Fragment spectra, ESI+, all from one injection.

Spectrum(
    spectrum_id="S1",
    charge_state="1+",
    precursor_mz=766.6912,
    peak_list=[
    (69.0692,22,"C5H9+"),
    (85.0274,27,"C4H5O2+"),
    (85.1008,18,"C6H13+"),
    (86.0589,9,"C4H8NO+"),
    (90.9770,7),
    (465.3929,27,"C29H53O4+"),
    (467.4073,82,"C29H55O4+"),
    (468.4093,15),
    (493.4220,100,"C31H57O4+"),
    (494.4272,7),
    (494.7534,9),
    (521.4542,65,"C33H61O4+"),
    (522.4618,11),
    (523.4684,27,"C33H63O4+"),
    (549.4818,23),
    (549.8961,9),
    (551.5059,52,"C35H67O4+"),
    (552.5007,8,"C34H66NO4+"),
    (562.9728,10),
    (577.5157,15,"C37H69O4+"),
    (579.5294,27),
    (605.5552,20),
    (606.5514,19),
    (669.4747,10),
    (698.4224,9),
    (698.8854,16),
    (730.4795,7),
    (766.6884,10,"precursor")
]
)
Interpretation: Lipid: TG 44:1 (C47H88O6, [M+NH4]+).

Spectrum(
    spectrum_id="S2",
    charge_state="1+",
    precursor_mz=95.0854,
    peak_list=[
    (41.0395,54,"C3H5+ loss of C4H6"),
    (53.0370,23),
    (55.0533,100,"C4H7+ loss of C3H4"),
    (65.0377,87,"C5H5+ loss of C2H6"),
    (65.0755,5),
    (67.0541,54,"C5H7+ loss of C2H4"),
    (68.0328,66),
    (78.0346,50),
    (79.0565,29)
]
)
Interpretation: The ion is C7H11+.

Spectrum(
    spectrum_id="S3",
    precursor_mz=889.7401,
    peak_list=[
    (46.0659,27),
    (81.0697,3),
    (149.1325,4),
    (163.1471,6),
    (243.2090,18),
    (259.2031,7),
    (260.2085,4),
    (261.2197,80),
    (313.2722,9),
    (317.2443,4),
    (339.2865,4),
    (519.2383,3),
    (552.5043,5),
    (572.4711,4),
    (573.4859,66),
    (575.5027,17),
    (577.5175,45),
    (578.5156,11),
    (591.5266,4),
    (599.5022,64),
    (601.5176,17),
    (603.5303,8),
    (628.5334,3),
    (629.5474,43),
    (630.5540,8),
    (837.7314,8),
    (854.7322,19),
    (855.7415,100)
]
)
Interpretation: Unknown.

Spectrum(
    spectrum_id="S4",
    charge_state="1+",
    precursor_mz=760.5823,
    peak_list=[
    (55.0546,3),
    (74.0976,24,"C4H12N+"),
    (86.0599,6,"C4H8NO+"),
    (98.0773,7),
    (100.1125,12,"C6H14N+"),
    (184.0721,100,"C5H15NO4P+"),
    (185.0750,5),
    (203.1461,5),
    (282.0467,5),
    (326.2606,6),
    (604.8455,7),
    (760.5798,76,"precursor")
]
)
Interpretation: Level 3: PC 34:1 | C42H82NO8P | [M+H]+.

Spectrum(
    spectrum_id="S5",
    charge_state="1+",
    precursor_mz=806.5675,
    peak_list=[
    (144.1360,24),
    (158.9586,19),
    (184.0749,30,"C12H10NO+"),
    (294.9314,7),
    (305.2751,12),
    (391.1462,21),
    (392.1594,6),
    (397.1446,10),
    (479.4160,9),
    (509.1320,24),
    (523.3666,9),
    (523.5131,7,"C37H65N+•"),
    (524.3787,10),
    (534.8221,7),
    (545.4922,5,"C36H65O3+"),
    (556.9204,9),
    (577.5151,6,"C37H69O4+"),
    (597.9376,6),
    (602.8646,10),
    (605.0045,23),
    (619.8306,7),
    (623.5029,14),
    (739.0783,14),
    (746.4855,12,"C43H71O8P+•"),
    (747.4846,26),
    (765.9500,8),
    (797.5383,5),
    (806.5665,100,"precursor")
]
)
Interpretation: Level 3: PC 38:6 | C46H80NO8P | [M+H]+.

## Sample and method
Sample origin: Homo sapiens
Instrument: 6545 Q-TOF LC/MS
Study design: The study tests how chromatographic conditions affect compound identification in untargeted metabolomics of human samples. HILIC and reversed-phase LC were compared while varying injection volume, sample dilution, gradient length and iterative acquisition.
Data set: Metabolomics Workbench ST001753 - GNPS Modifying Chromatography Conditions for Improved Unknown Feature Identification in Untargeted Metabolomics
